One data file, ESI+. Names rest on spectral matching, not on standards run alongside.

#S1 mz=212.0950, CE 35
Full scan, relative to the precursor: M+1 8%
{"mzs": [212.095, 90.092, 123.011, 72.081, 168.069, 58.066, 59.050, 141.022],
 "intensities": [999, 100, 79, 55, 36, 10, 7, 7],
 "ann": ["precursor", "C4H12NO+ (loss of C3H6O3S)", "C3H7O3S+ (loss of C4H11NO)", "C4H10N+ (loss of C3H8O4S)", "C5H14NO3S+ (loss of C2H4O)", "C3H8N+ (loss of C4H10O4S)", "C3H7O+ (loss of C4H11NO3S)", "C3H9O4S+ (loss of C4H9N)"]}
What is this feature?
The ion is C7H18NO4S+. Likely class: Organic sulfonic acids and derivatives. Eluted at 10.2 min.

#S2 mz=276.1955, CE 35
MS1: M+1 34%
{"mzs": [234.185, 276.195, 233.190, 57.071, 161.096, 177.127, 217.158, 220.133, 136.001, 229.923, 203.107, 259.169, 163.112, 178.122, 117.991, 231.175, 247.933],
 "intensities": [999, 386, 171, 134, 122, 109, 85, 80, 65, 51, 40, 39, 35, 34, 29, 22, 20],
 "ann": ["C15H24NO+ (loss of C2H2O)", "precursor", "C16H25O+ (loss of HNCO)", "C4H9+", "C11H13O+ (loss of C6H13NO)", "C12H17O+ (loss of C5H9NO)", "C15H21O+ (loss of C2H5NO)", "", "", "", "", "", "", "", "", "", ""]}
Annotation?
The ion is C17H26NO2+. Eluted at 10.3 min.
Chance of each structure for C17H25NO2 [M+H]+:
  CC(C)(C)c1cc(C2CC(=O)N2)cc(C(C)(C)C)c1O (in silico): 0.10
  3-(3,5-ditert-butyl-2-hydroxyphenyl)prop-2-enamide, CC(C)(C)c1cc(C=CC(N)=O)c(O)c(C(C)(C)C)c1: 0.03
  other: 0.87

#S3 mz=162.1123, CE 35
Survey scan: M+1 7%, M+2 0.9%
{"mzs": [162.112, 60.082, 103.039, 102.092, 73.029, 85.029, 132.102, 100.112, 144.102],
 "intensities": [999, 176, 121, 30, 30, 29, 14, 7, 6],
 "ann": ["precursor", "C3H10N+ (loss of C4H6O3)", "C4H7O3+ (loss of C3H9N)", "C5H12NO+ (loss of C2H4O2)", "C3H5O2+ (loss of C4H11NO)", "C4H5O2+ (loss of C3H11NO)", "C6H14NO2+ (loss of CH2O)", "", ""]}
Identity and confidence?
The ion is C7H16NO3+. Likely class: Organonitrogen compounds. Eluted at 10.4 min.

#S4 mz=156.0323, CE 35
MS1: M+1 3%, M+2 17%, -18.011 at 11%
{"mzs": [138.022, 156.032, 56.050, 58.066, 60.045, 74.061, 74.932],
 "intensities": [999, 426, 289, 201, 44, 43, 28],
 "ann": ["C3H8NO3S+ (loss of H2O)", "precursor", "C3H6N+ (loss of H4O4S)", "C3H8N+ (loss of H2O4S)", "C2H6NO+ (loss of CH4O3S)", "C3H8NO+ (loss of H2O3S)", ""]}
Identity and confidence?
C3H9NO4S, seen as [M+H]+. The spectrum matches Cysteinolic acid, NC(CO)CS(=O)(=O)O (MSI level 2). Belongs to Organic sulfonic acids and derivatives. Eluted at 10.5 min.

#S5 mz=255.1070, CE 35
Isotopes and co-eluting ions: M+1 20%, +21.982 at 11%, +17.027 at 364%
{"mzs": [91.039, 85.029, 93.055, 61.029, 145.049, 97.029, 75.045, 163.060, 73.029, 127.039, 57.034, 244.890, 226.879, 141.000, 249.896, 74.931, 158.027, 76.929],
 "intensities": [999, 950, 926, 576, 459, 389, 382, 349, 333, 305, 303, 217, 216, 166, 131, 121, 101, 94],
 "ann": ["C3H7O3+ (loss of C6H12O5)", "C4H5O2+ (loss of C5H14O6)", "C3H9O3+ (loss of C6H10O5)", "C2H5O2+ (loss of C7H14O6)", "C6H9O4+ (loss of C3H10O4)", "C5H5O2+ (loss of C4H14O6)", "C3H7O2+ (loss of C6H12O6)", "C6H11O5+ (loss of C3H8O3)", "C3H5O2+ (loss of C6H14O6)", "C6H7O3+ (loss of C3H12O5)", "C3H5O+ (loss of C6H14O7)", "", "", "", "", "", "", ""]}
Best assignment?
C9H19O8+; most likely C9H18O8 as [M+H]+. No structure assigned. Likely class: Glycerolipids. Eluted at 10.5 min.
Chance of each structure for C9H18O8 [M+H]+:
  OCC(O)COC1OC(CO)C(O)C(O)C1O: 0.45
  2-(alpha-galactosyl)glycerol, OCC(CO)OC1OC(CO)C(O)C(O)C1O: 0.29
  OCC(CO)OC1(O)COC(CO)C(O)C1O: 0.05
  other: 0.21

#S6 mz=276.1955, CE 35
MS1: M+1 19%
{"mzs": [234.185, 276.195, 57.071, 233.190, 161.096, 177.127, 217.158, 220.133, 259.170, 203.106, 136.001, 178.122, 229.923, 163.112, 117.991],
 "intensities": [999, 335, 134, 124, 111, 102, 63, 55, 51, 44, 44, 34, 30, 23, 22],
 "ann": ["C15H24NO+ (loss of C2H2O)", "precursor", "C4H9+", "C16H25O+ (loss of HNCO)", "C11H13O+ (loss of C6H13NO)", "C12H17O+ (loss of C5H9NO)", "C15H21O+ (loss of C2H5NO)", "C13H18NO2+ (loss of C4H8)", "C17H23O2+ (loss of NH3)", "C13H15O2+ (loss of C4H11N)", "", "", "", "", ""]}
Identity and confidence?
The ion is C17H26NO2+. Eluted at 10.5 min.
Chance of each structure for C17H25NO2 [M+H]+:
  CC(C)(C)c1cc(C2CC(=O)N2)cc(C(C)(C)C)c1O (in silico): 0.10
  3-(3,5-ditert-butyl-2-hydroxyphenyl)prop-2-enamide, CC(C)(C)c1cc(C=CC(N)=O)c(O)c(C(C)(C)C)c1: 0.03
  other: 0.87

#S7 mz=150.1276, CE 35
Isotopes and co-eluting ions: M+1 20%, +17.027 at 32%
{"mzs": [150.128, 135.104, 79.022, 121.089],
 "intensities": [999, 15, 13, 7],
 "ann": ["precursor", "C9H13N+•", "", "C8H11N+•"]}
Identity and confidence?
The ion is C10H16N+. Eluted at 10.5 min.

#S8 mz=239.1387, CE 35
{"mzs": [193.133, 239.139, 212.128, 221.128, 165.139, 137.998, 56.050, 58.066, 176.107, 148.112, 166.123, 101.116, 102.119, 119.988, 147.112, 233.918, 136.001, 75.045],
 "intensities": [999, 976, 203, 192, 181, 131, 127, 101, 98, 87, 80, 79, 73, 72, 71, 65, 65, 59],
 "ann": ["C11H17N2O+ (loss of CH2O2)", "precursor", "C11H18NO3+ (loss of HCN)", "C12H17N2O2+ (loss of H2O)", "C10H17N2+ (loss of C2H2O3)", "", "C3H6N+ (loss of C9H13NO3)", "C3H8N+ (loss of C9H11NO3)", "C11H14NO+ (loss of CH5NO2)", "C10H14N+ (loss of C2H5NO3)", "C10H16NO+ (loss of C2H3NO2)", "", "", "", "", "", "", "C3H7O2+ (loss of C9H12N2O)"]}
Annotation?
The ion is C12H19N2O3+. Eluted at 10.5 min.

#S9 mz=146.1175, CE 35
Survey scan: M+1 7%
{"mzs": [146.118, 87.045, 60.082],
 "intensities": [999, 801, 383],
 "ann": ["precursor", "C4H7O2+ (loss of C3H9N)", "C3H10N+ (loss of C4H6O2)"]}
What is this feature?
The ion is C7H16NO2+. Eluted at 10.5 min.

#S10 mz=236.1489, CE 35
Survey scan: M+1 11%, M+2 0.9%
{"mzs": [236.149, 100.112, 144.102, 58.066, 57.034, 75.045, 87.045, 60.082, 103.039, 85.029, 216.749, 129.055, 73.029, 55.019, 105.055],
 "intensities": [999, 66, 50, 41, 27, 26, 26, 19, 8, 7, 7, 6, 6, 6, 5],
 "ann": ["precursor", "C6H14N+ (loss of C4H8O5)", "C7H14NO2+ (loss of C3H8O3)", "C3H8N+ (loss of C7H14O5)", "C3H5O+ (loss of C7H17NO4)", "C3H7O2+ (loss of C7H15NO3)", "C4H7O2+ (loss of C6H15NO3)", "C3H10N+ (loss of C7H12O5)", "C4H7O3+ (loss of C6H15NO2)", "C4H5O2+ (loss of C6H17NO3)", "", "C6H9O3+ (loss of C4H13NO2)", "C3H5O2+ (loss of C7H17NO3)", "C3H3O+ (loss of C7H19NO4)", "C4H9O3+ (loss of C6H13NO2)"]}
Which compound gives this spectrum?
The ion is C10H22NO5+. Eluted at 10.6 min.
Chance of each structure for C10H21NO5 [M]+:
  C[N+](C)(C)C(CCOCC(O)CO)C(=O)[O-]: 0.30
  other: 0.70

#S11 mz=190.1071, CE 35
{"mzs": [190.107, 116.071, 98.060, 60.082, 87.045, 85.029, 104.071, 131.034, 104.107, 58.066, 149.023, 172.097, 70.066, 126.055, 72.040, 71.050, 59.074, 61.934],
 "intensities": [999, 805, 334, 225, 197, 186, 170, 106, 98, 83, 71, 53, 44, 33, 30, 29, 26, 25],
 "ann": ["precursor", "C5H10NO2+ (loss of C3H6O2)", "C5H8NO+ (loss of C3H8O3)", "C3H10N+ (loss of C5H6O4)", "C4H7O2+ (loss of C4H9NO2)", "C4H5O2+ (loss of C4H11NO2)", "C4H10NO2+ (loss of C4H6O2)", "C5H7O4+ (loss of C3H9N)", "C5H14NO+ (loss of C3H2O3)", "C3H8N+ (loss of C5H8O4)", "", "C8H14NO3+ (loss of H2O)", "C4H8N+ (loss of C4H8O4)", "C6H8NO2+ (loss of C2H8O2)", "", "", "", ""]}
What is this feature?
The ion is C8H16NO4+. Eluted at 10.6 min.

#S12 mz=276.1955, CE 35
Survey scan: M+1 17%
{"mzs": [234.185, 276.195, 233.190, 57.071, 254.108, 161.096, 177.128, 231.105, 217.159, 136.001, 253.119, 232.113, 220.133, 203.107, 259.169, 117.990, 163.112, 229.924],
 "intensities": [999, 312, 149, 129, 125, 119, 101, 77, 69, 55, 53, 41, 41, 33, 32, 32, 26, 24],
 "ann": ["C15H24NO+ (loss of C2H2O)", "precursor", "C16H25O+ (loss of HNCO)", "C4H9+", "", "C11H13O+ (loss of C6H13NO)", "C12H17O+ (loss of C5H9NO)", "", "C15H21O+ (loss of C2H5NO)", "", "", "", "C13H18NO2+ (loss of C4H8)", "", "", "", "", ""]}
Identity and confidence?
The ion is C17H26NO2+. Eluted at 10.6 min.
Chance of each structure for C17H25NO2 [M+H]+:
  CC(C)(C)c1cc(C2CC(=O)N2)cc(C(C)(C)C)c1O (in silico): 0.10
  3-(3,5-ditert-butyl-2-hydroxyphenyl)prop-2-enamide, CC(C)(C)c1cc(C=CC(N)=O)c(O)c(C(C)(C)C)c1: 0.03
  other: 0.87

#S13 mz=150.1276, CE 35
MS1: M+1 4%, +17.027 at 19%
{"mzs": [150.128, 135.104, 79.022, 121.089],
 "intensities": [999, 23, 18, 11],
 "ann": ["precursor", "C9H13N+•", "", "C8H11N+•"]}
Identity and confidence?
The ion is C10H16N+. Eluted at 10.7 min.

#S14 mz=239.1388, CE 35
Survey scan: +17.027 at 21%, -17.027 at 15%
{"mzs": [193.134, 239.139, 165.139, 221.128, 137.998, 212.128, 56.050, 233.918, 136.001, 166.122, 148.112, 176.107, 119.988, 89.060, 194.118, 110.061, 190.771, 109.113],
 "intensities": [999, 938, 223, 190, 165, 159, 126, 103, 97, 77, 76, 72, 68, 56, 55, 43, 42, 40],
 "ann": ["C11H17N2O+ (loss of CH2O2)", "precursor", "C10H17N2+ (loss of C2H2O3)", "C12H17N2O2+ (loss of H2O)", "", "C11H18NO3+ (loss of HCN)", "C3H6N+ (loss of C9H13NO3)", "", "", "C10H16NO+ (loss of C2H3NO2)", "C10H14N+ (loss of C2H5NO3)", "C11H14NO+ (loss of CH5NO2)", "", "", "C11H16NO2+ (loss of CH3NO)", "C6H8NO+ (loss of C6H11NO2)", "", ""]}
Identity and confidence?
The ion is C12H19N2O3+. Eluted at 10.7 min.

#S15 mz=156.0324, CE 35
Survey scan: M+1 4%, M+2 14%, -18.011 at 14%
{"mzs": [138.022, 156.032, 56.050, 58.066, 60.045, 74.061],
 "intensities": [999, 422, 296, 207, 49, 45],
 "ann": ["C3H8NO3S+ (loss of H2O)", "precursor", "C3H6N+ (loss of H4O4S)", "C3H8N+ (loss of H2O4S)", "C2H6NO+ (loss of CH4O3S)", "C3H8NO+ (loss of H2O3S)"]}
What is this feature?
[M+H]+ of Cysteinolic acid (C3H9NO4S); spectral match. NC(CO)CS(=O)(=O)O Isomers are not excluded. Belongs to Organic acids and derivatives / Organic sulfonic acids and derivatives. Eluted at 10.7 min.

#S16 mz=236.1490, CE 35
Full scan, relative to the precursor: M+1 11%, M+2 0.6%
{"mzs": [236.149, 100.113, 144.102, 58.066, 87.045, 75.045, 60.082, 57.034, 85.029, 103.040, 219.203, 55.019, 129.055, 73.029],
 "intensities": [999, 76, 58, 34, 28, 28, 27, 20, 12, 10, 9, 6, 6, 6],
 "ann": ["precursor", "C6H14N+ (loss of C4H8O5)", "C7H14NO2+ (loss of C3H8O3)", "C3H8N+ (loss of C7H14O5)", "C4H7O2+ (loss of C6H15NO3)", "C3H7O2+ (loss of C7H15NO3)", "C3H10N+ (loss of C7H12O5)", "C3H5O+ (loss of C7H17NO4)", "C4H5O2+ (loss of C6H17NO3)", "C4H7O3+ (loss of C6H15NO2)", "", "C3H3O+ (loss of C7H19NO4)", "C6H9O3+ (loss of C4H13NO2)", "C3H5O2+ (loss of C7H17NO3)"]}
Which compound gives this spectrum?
The ion is C10H22NO5+. Eluted at 10.8 min.
Chance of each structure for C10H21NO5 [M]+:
  C[N+](C)(C)C(CCOCC(O)CO)C(=O)[O-]: 0.30
  other: 0.70

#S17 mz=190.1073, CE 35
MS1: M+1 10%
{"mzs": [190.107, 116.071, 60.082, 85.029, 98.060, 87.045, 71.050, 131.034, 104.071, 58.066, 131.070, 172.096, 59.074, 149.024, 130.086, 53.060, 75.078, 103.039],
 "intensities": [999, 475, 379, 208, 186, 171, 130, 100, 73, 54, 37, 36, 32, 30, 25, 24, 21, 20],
 "ann": ["precursor", "C5H10NO2+ (loss of C3H6O2)", "C3H10N+ (loss of C5H6O4)", "C4H5O2+ (loss of C4H11NO2)", "C5H8NO+ (loss of C3H8O3)", "C4H7O2+ (loss of C4H9NO2)", "C4H7O+ (loss of C4H9NO3)", "C5H7O4+ (loss of C3H9N)", "C4H10NO2+ (loss of C4H6O2)", "C3H8N+ (loss of C5H8O4)", "C6H11O3+ (loss of C2H5NO)", "", "", "", "C6H12NO2+ (loss of C2H4O2)", "", "", "C4H7O3+ (loss of C4H9NO)"]}
Best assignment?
The ion is C8H16NO4+. Eluted at 10.8 min.

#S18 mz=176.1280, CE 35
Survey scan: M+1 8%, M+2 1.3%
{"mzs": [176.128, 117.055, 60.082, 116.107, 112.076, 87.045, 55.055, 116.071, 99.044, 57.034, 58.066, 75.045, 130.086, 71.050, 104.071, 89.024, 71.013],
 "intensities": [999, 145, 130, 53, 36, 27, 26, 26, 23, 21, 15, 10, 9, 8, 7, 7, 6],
 "ann": ["precursor", "C5H9O3+ (loss of C3H9N)", "C3H10N+ (loss of C5H8O3)", "C6H14NO+ (loss of C2H4O2)", "C6H10NO+ (loss of C2H8O2)", "C4H7O2+ (loss of C4H11NO)", "C4H7+ (loss of C4H11NO3)", "C5H10NO2+ (loss of C3H8O)", "C5H7O2+ (loss of C3H11NO)", "C3H5O+ (loss of C5H13NO2)", "C3H8N+ (loss of C5H10O3)", "C3H7O2+ (loss of C5H11NO)", "C6H12NO2+ (loss of C2H6O)", "C4H7O+ (loss of C4H11NO2)", "C4H10NO2+ (loss of C4H8O)", "C3H5O3+ (loss of C5H13N)", "C3H3O2+ (loss of C5H15NO)"]}
Best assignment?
The ion is C8H18NO3+. Eluted at 10.8 min.
Chance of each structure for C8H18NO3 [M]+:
  (4-carboxy-3-hydroxybutyl)-trimethylazanium, C[N+](C)(C)CCC(O)CC(=O)O: 0.30
  other: 0.70

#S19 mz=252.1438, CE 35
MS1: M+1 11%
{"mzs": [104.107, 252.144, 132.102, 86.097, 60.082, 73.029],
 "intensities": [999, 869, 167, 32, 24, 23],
 "ann": ["C5H14NO+ (loss of C5H8O5)", "precursor", "C6H14NO2+ (loss of C4H8O4)", "", "", ""]}
Best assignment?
Ion formula probably C10H22NO6+. Eluted at 10.8 min.

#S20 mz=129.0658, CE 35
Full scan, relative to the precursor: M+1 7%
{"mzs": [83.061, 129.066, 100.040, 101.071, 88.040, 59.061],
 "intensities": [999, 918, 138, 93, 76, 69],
 "ann": ["C4H7N2+ (loss of CH2O2)", "precursor", "C4H6NO2+ (loss of CH3N)", "C4H9N2O+ (loss of CO)", "C3H6NO2+ (loss of C2H3N)", "C2H7N2+ (loss of C3H2O2)"]}
What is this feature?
C5H9N2O2+; most likely C5H8N2O2 as [M+H]+. No structure assigned. Likely class: Carboxylic acids and derivatives. Eluted at 10.8 min.
Chance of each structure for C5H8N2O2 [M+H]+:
  1,2,5,6-tetrahydropyrimidine-6-carboxylic acid, O=C(O)C1CC=NCN1: 0.10
  1,2,3,6-tetrahydropyrazine-2-carboxylic acid, O=C(O)C1CN=CCN1: 0.08
  other: 0.82

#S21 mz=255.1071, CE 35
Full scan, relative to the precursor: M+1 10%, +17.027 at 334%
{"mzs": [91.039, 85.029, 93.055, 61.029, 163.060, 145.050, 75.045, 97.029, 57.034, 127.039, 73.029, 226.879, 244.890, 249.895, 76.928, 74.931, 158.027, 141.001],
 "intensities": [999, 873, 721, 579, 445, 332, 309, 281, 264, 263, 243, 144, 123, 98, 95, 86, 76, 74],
 "ann": ["C3H7O3+ (loss of C6H12O5)", "C4H5O2+ (loss of C5H14O6)", "C3H9O3+ (loss of C6H10O5)", "C2H5O2+ (loss of C7H14O6)", "C6H11O5+ (loss of C3H8O3)", "C6H9O4+ (loss of C3H10O4)", "C3H7O2+ (loss of C6H12O6)", "C5H5O2+ (loss of C4H14O6)", "C3H5O+ (loss of C6H14O7)", "C6H7O3+ (loss of C3H12O5)", "C3H5O2+ (loss of C6H14O6)", "", "", "", "", "", "", ""]}
Best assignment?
C9H19O8+; most likely C9H18O8 as [M+H]+. No structure assigned. Likely class: Glycerolipids. Eluted at 10.8 min.
Chance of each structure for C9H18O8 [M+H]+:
  OCC(O)COC1OC(CO)C(O)C(O)C1O: 0.45
  2-(alpha-galactosyl)glycerol, OCC(CO)OC1OC(CO)C(O)C(O)C1O: 0.29
  OCC(CO)OC1(O)COC(CO)C(O)C1O: 0.05
  other: 0.21

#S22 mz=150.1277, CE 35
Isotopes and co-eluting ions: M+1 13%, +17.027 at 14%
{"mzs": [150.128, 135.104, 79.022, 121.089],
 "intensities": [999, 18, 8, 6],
 "ann": ["precursor", "C9H13N+•", "", "C8H11N+•"]}
What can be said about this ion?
The ion is C10H16N+. Eluted at 10.8 min.

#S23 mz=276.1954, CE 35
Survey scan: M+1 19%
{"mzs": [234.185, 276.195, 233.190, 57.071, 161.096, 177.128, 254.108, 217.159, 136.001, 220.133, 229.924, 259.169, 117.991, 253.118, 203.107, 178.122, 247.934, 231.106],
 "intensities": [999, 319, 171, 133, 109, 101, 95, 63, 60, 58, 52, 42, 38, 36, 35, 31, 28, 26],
 "ann": ["C15H24NO+ (loss of C2H2O)", "precursor", "C16H25O+ (loss of HNCO)", "C4H9+", "C11H13O+ (loss of C6H13NO)", "C12H17O+ (loss of C5H9NO)", "", "C15H21O+ (loss of C2H5NO)", "", "C13H18NO2+ (loss of C4H8)", "", "", "", "", "", "", "", ""]}
Which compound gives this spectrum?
The ion is C17H26NO2+. Eluted at 10.8 min.
Chance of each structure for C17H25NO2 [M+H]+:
  CC(C)(C)c1cc(C2CC(=O)N2)cc(C(C)(C)C)c1O (in silico): 0.10
  3-(3,5-ditert-butyl-2-hydroxyphenyl)prop-2-enamide, CC(C)(C)c1cc(C=CC(N)=O)c(O)c(C(C)(C)C)c1: 0.03
  other: 0.87

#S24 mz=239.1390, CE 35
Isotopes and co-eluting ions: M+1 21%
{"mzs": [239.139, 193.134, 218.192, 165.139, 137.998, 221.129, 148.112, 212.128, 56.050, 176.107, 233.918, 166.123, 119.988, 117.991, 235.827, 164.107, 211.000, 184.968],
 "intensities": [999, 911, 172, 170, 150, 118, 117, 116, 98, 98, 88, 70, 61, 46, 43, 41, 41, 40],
 "ann": ["precursor", "C11H17N2O+ (loss of CH2O2)", "", "C10H17N2+ (loss of C2H2O3)", "", "C12H17N2O2+ (loss of H2O)", "C10H14N+ (loss of C2H5NO3)", "C11H18NO3+ (loss of HCN)", "C3H6N+ (loss of C9H13NO3)", "C11H14NO+ (loss of CH5NO2)", "", "C10H16NO+ (loss of C2H3NO2)", "", "", "", "C10H14NO+ (loss of C2H5NO2)", "", ""]}
What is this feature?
The ion is C12H19N2O3+. Eluted at 10.9 min.

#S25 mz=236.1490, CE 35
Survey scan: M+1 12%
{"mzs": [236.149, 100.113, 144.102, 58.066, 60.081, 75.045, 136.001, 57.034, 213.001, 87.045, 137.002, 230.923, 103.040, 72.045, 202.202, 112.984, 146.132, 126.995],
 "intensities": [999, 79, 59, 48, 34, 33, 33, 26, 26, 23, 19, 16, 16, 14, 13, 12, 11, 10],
 "ann": ["precursor", "C6H14N+ (loss of C4H8O5)", "C7H14NO2+ (loss of C3H8O3)", "C3H8N+ (loss of C7H14O5)", "C3H10N+ (loss of C7H12O5)", "C3H7O2+ (loss of C7H15NO3)", "", "C3H5O+ (loss of C7H17NO4)", "", "C4H7O2+ (loss of C6H15NO3)", "", "", "C4H7O3+ (loss of C6H15NO2)", "C3H6NO+ (loss of C7H16O4)", "", "", "", ""]}
Identity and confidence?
The ion is C10H22NO5+. Eluted at 10.9 min.
Chance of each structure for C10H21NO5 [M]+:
  C[N+](C)(C)C(CCOCC(O)CO)C(=O)[O-]: 0.30
  other: 0.70

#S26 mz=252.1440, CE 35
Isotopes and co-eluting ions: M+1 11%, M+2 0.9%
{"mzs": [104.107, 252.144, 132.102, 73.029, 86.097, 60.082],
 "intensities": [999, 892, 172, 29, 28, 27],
 "ann": ["C5H14NO+ (loss of C5H8O5)", "precursor", "C6H14NO2+ (loss of C4H8O4)", "", "", ""]}
What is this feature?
Ion formula probably C10H22NO6+. Eluted at 11.0 min.

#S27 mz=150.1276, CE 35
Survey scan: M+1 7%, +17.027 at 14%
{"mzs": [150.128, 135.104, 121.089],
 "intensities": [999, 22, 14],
 "ann": ["precursor", "C9H13N+•", "C8H11N+•"]}
What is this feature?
The ion is C10H16N+. Eluted at 11.0 min.

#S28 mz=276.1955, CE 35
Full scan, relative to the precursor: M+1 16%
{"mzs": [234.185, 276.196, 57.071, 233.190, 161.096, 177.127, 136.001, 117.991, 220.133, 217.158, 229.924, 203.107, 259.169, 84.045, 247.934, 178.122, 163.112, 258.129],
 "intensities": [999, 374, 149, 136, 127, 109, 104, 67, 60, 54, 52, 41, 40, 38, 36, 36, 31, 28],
 "ann": ["C15H24NO+ (loss of C2H2O)", "precursor", "C4H9+", "C16H25O+ (loss of HNCO)", "C11H13O+ (loss of C6H13NO)", "C12H17O+ (loss of C5H9NO)", "", "", "C13H18NO2+ (loss of C4H8)", "C15H21O+ (loss of C2H5NO)", "", "C13H15O2+ (loss of C4H11N)", "", "", "", "", "", ""]}
Identity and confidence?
The ion is C17H26NO2+. Eluted at 11.0 min.
Chance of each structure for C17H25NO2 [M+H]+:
  CC(C)(C)c1cc(C2CC(=O)N2)cc(C(C)(C)C)c1O (in silico): 0.10
  3-(3,5-ditert-butyl-2-hydroxyphenyl)prop-2-enamide, CC(C)(C)c1cc(C=CC(N)=O)c(O)c(C(C)(C)C)c1: 0.03
  other: 0.87

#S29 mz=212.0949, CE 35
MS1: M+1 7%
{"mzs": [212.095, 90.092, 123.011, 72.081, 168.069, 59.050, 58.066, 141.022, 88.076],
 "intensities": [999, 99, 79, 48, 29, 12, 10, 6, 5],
 "ann": ["precursor", "C4H12NO+ (loss of C3H6O3S)", "C3H7O3S+ (loss of C4H11NO)", "C4H10N+ (loss of C3H8O4S)", "C5H14NO3S+ (loss of C2H4O)", "C3H7O+ (loss of C4H11NO3S)", "C3H8N+ (loss of C4H10O4S)", "C3H9O4S+ (loss of C4H9N)", "C4H10NO+ (loss of C3H8O3S)"]}
Which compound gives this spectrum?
The ion is C7H18NO4S+. Likely class: Organic sulfonic acids and derivatives. Eluted at 11.1 min.

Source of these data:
Mass spectrometer: Q Exactive
Run details: latitude and longitude as deposited: 48.15 N, 123.01 W; setting: Puget Sound seawater, 8 m depth, summer; dose: 90 nM; treatment: 13C7,15N-labelled homarine; method: HILIC positive mode DDA; time: 96 hours; material: marine particulate matter on filter
Title: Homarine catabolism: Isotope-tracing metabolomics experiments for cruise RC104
